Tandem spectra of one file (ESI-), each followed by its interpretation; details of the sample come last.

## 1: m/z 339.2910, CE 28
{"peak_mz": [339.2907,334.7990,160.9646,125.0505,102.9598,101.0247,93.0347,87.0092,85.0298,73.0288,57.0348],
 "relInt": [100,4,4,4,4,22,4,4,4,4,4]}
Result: Ion formula C21H39O3-; adduct and structure open. RT 0.6 min.
Peak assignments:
57.0348 C3H5O-
73.0288 C3H5O2-
85.0298 C4H5O2-
87.0092 C3H3O3-
93.0347 C6H5O-
101.0247 C4H5O3-
339.2907 precursor
Chance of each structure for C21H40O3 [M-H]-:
heptadecan-9-yl 4-oxobutanoate, CCCCCCCCC(CCCCCCCC)OC(=O)CCC=O, p=11%
(2-heptadec-8-enyl-1,3-dioxolan-4-yl)methanol, CCCCCCCCC=CCCCCCCCC1OCC(CO)O1, p=3%
not listed, p=86%

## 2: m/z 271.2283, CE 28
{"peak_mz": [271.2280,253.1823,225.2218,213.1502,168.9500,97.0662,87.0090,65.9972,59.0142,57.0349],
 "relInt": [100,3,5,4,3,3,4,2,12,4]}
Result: Ion formula C16H31O3-; adduct and structure open. RT 0.7 min.
Peak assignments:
57.0349 C3H5O-
59.0142 C2H3O2-
87.0090 C3H3O3-
97.0662 C6H9O-
213.1502 C12H21O3-
225.2218 C15H29O-
271.2280 precursor

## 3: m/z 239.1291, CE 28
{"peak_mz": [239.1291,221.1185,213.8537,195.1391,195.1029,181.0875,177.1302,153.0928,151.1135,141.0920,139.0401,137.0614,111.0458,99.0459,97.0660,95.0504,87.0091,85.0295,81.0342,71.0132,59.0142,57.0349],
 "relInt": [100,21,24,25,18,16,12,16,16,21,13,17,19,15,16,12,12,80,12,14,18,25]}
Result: Ion formula C13H19O4-; adduct and structure open. RT 0.2 min.
Peak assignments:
57.0349 C3H5O-
59.0142 C2H3O2-
71.0132 C3H3O2-
81.0342 C5H5O-
85.0295 C4H5O2-
87.0091 C3H3O3-
95.0504 C6H7O-
97.0660 C6H9O-
99.0459 C5H7O2-
111.0458 C6H7O2-
137.0614 C8H9O2-
139.0401 C7H7O3-
141.0920 C8H13O2-
151.1135 C10H15O-
153.0928 C9H13O2-
181.0875 C10H13O3-
195.1029 C11H15O3-
195.1391 C12H19O2-
221.1185 C13H17O3-
239.1291 precursor

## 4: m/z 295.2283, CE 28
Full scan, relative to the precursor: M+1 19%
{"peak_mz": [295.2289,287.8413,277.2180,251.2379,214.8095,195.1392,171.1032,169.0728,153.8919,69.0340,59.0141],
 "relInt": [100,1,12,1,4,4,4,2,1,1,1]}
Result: Ion formula C18H31O3-; adduct and structure open. RT 0.1 min.
Peak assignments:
59.0141 C2H3O2-
69.0340 C4H5O-
171.1032 C9H15O3-
195.1392 C12H19O2-
251.2379 C17H31O-
277.2180 C18H29O2-
295.2289 precursor

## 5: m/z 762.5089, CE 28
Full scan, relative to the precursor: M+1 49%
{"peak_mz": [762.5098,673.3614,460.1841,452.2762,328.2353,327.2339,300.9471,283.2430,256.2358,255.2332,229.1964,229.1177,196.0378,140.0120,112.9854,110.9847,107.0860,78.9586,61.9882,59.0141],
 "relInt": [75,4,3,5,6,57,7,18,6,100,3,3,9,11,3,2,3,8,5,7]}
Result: Level 3: PE 16:0_22:6 | C43H74NO8P | [M-H]-. Double-bond positions are not determined. RT 0.6 min.
Peak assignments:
59.0141 C2H3O2-
78.9586 O3P-
140.0120 C2H7NO4P-
196.0378 C5H11NO5P-
255.2332 C16H31O2-
283.2430 C21H31-
327.2339 C22H31O2-
762.5098 precursor

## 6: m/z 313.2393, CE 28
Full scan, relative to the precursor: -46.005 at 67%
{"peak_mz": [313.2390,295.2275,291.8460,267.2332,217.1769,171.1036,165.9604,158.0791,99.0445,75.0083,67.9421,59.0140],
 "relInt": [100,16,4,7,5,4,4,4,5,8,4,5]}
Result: Ion formula C18H33O4-; adduct and structure open. RT 0.1 min.
Peak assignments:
59.0140 C2H3O2-
75.0083 C2H3O3-
99.0445 C5H7O2-
171.1036 C9H15O3-
267.2332 C17H31O2-
295.2275 C18H31O3-
313.2390 precursor

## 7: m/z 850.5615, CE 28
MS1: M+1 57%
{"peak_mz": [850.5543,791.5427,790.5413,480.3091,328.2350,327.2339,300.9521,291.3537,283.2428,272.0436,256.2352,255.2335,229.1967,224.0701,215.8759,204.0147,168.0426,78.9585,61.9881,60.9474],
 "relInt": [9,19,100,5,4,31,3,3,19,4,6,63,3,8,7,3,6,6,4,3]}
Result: PC 16:0_22:6, C46H80NO8P, [M+HCOO]-; phosphatidylcholine by its class-specific fragments. RT 0.6 min.
Peak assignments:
78.9585 O3P-
168.0426 C4H11NO4P-
224.0701 C7H15NO5P-
255.2335 C16H31O2-
283.2428 C21H31-
327.2339 C22H31O2-
480.3091 C23H47NO7P-
790.5413 C45H77NO8P-
850.5543 precursor

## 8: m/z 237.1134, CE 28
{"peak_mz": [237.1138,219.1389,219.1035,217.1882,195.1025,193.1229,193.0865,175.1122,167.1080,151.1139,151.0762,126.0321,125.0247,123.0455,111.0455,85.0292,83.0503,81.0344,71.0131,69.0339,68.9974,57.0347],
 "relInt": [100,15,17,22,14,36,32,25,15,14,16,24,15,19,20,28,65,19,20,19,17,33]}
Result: Ion formula C13H17O4-; adduct and structure open. RT 0.4 min.
Peak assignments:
57.0347 C3H5O-
68.9974 C3HO2-
69.0339 C4H5O-
71.0131 C3H3O2-
81.0344 C5H5O-
83.0503 C5H7O-
85.0292 C4H5O2-
111.0455 C6H7O2-
123.0455 C7H7O2-
125.0247 C6H5O3-
126.0321 C6H6O3-•
151.0762 C9H11O2-
151.1139 C10H15O-
167.1080 C10H15O2-
175.1122 C12H15O-
193.0865 C11H13O3-
193.1229 C12H17O2-
195.1025 C11H15O3-
219.1035 C13H15O3-
237.1138 precursor

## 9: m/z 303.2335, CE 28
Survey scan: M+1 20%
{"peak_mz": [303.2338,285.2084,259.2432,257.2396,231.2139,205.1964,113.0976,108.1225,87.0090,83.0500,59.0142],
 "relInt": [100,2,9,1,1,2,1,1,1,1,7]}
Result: C20H31O2-; most likely C20H32O2 as [M-H]-. No structure assigned. RT 0.0 min.
Peak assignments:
59.0142 C2H3O2-
83.0500 C5H7O-
113.0976 C7H13O-
205.1964 C15H25-
259.2432 C19H31-
303.2338 precursor

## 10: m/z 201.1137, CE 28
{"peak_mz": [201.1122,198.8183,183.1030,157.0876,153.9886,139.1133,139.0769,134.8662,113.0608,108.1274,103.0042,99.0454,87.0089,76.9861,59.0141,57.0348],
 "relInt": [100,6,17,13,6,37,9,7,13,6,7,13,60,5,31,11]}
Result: Ion formula C10H17O4-; adduct and structure open. RT 0.7 min.
Peak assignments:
57.0348 C3H5O-
59.0141 C2H3O2-
87.0089 C3H3O3-
99.0454 C5H7O2-
103.0042 C3H3O4-
113.0608 C6H9O2-
139.0769 C8H11O2-
139.1133 C9H15O-
157.0876 C8H13O3-
183.1030 C10H15O3-
201.1122 precursor

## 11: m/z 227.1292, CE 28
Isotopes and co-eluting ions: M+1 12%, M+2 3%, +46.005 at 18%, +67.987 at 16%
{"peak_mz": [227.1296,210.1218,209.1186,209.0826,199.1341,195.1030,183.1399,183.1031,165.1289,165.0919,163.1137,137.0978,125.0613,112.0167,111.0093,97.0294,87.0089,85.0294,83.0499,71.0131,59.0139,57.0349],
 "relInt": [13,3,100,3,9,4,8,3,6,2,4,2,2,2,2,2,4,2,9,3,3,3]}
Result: Ion formula C12H19O4-; adduct and structure open. RT 0.0 min.
Peak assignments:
83.0499 C5H7O-
87.0089 C3H3O3-
163.1137 C11H15O-
165.1289 C11H17O-
183.1399 C11H19O2-
195.1030 C11H15O3-
199.1341 C11H19O3-
209.1186 C12H17O3-
227.1296 precursor

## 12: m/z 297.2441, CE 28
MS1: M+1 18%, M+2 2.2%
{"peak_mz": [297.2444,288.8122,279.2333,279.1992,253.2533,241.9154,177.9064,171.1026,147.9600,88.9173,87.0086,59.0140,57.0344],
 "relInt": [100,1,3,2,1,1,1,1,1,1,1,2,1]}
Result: Ion formula C18H33O3-; adduct and structure open. RT 0.0 min.
Peak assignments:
57.0344 C3H5O-
59.0140 C2H3O2-
87.0086 C3H3O3-
171.1026 C9H15O3-
253.2533 C17H33O-
279.2333 C18H31O2-
297.2444 precursor

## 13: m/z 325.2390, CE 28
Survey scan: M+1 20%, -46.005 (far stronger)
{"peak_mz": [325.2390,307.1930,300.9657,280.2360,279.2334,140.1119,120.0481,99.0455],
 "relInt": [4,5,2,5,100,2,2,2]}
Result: Ion formula C19H33O4-; adduct and structure open. RT 0.2 min.
Peak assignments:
279.2334 C18H31O2-
325.2390 precursor

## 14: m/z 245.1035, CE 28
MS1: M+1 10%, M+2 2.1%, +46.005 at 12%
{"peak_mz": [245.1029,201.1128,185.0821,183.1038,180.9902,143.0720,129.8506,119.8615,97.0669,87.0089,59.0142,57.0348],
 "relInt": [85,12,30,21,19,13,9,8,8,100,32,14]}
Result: Ion formula C11H17O6-; adduct and structure open. RT 1.2 min.
Peak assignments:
57.0348 C3H5O-
59.0142 C2H3O2-
87.0089 C3H3O3-
97.0669 C6H9O-
143.0720 C7H11O3-
183.1038 C10H15O3-
185.0821 C9H13O4-
201.1128 C10H17O4-
245.1029 precursor

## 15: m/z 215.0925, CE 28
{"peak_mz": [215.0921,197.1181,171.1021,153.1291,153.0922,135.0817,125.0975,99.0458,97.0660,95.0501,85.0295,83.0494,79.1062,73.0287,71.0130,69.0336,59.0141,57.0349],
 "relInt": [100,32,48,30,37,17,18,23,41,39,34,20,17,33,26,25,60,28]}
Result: Ion formula C10H15O5-; adduct and structure open. RT 0.1 min.
Peak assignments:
57.0349 C3H5O-
59.0141 C2H3O2-
71.0130 C3H3O2-
73.0287 C3H5O2-
83.0494 C5H7O-
85.0295 C4H5O2-
95.0501 C6H7O-
97.0660 C6H9O-
99.0458 C5H7O2-
125.0975 C8H13O-
135.0817 C9H11O-
153.0922 C9H13O2-
171.1021 C9H15O3-
215.0921 precursor

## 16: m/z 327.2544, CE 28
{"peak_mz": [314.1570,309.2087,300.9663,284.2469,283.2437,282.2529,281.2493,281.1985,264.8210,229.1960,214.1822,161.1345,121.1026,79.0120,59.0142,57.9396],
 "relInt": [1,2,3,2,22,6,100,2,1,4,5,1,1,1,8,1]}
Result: Ion formula C19H35O4-; adduct and structure open. Class: Fatty Acyls. RT 0.5 min.
Peak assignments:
59.0142 C2H3O2-
229.1960 C17H25-
281.2493 C18H33O2-

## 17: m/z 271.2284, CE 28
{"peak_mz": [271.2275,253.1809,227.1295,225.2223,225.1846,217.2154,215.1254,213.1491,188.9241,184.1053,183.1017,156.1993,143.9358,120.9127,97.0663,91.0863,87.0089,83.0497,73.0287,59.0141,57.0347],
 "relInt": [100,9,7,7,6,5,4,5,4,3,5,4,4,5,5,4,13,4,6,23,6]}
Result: Ion formula C16H31O3-; adduct and structure open. RT 1.1 min.
Peak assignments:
57.0347 C3H5O-
59.0141 C2H3O2-
73.0287 C3H5O2-
83.0497 C5H7O-
87.0089 C3H3O3-
97.0663 C6H9O-
213.1491 C12H21O3-
225.2223 C15H29O-
271.2275 precursor

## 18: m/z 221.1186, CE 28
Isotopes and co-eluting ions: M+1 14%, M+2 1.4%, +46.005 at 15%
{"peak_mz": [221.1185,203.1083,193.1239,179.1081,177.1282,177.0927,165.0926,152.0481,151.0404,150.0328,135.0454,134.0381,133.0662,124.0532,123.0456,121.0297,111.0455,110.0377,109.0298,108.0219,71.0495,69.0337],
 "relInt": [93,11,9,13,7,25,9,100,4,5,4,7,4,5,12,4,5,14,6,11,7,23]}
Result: Ion formula C13H17O3-; adduct and structure open. RT 0.0 min.
Peak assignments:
69.0337 C4H5O-
71.0495 C4H7O-
108.0219 C6H4O2-•
109.0298 C6H5O2-
110.0377 C6H6O2-•
111.0455 C6H7O2-
121.0297 C7H5O2-
123.0456 C7H7O2-
133.0662 C9H9O-
152.0481 C8H8O3-•
165.0926 C10H13O2-
177.0927 C11H13O2-
177.1282 C12H17O-
179.1081 C11H15O2-
193.1239 C12H17O2-
203.1083 C13H15O2-
221.1185 precursor

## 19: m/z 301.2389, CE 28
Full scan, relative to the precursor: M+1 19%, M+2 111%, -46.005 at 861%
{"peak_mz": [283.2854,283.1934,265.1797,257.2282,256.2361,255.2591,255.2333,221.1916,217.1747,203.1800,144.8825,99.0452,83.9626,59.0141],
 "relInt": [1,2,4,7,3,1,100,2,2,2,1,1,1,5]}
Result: Ion formula C17H33O4-; adduct and structure open. RT 0.2 min.
Peak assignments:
59.0141 C2H3O2-
255.2333 C16H31O2-

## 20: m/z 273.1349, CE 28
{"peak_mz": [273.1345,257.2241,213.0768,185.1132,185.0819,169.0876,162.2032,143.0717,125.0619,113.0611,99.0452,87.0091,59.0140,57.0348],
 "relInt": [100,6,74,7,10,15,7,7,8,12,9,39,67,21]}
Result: Ion formula C13H21O6-; adduct and structure open. RT 1.1 min.
Peak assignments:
57.0348 C3H5O-
59.0140 C2H3O2-
87.0091 C3H3O3-
99.0452 C5H7O2-
113.0611 C6H9O2-
125.0619 C7H9O2-
143.0717 C7H11O3-
169.0876 C9H13O3-
185.0819 C9H13O4-
213.0768 C10H13O5-
273.1345 precursor

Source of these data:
Species: Mus musculus
Mass spectrometer: Thermo Q Exactive HF hybrid Orbitrap
Preparation in this study: Liver homogenised in PBS, SPLASH internal standards, Bligh-Dyer extraction, resuspended in methanol:chloroform 9:1; Vanquish UHPLC with Q Exactive HF, data-dependent acquisition, positive and negative ESI.
Material: liver
Medium: standard chow diet
Title: Untargeted lipidomics of WT and Cyp2c44(-/-) mice liver.
Accession: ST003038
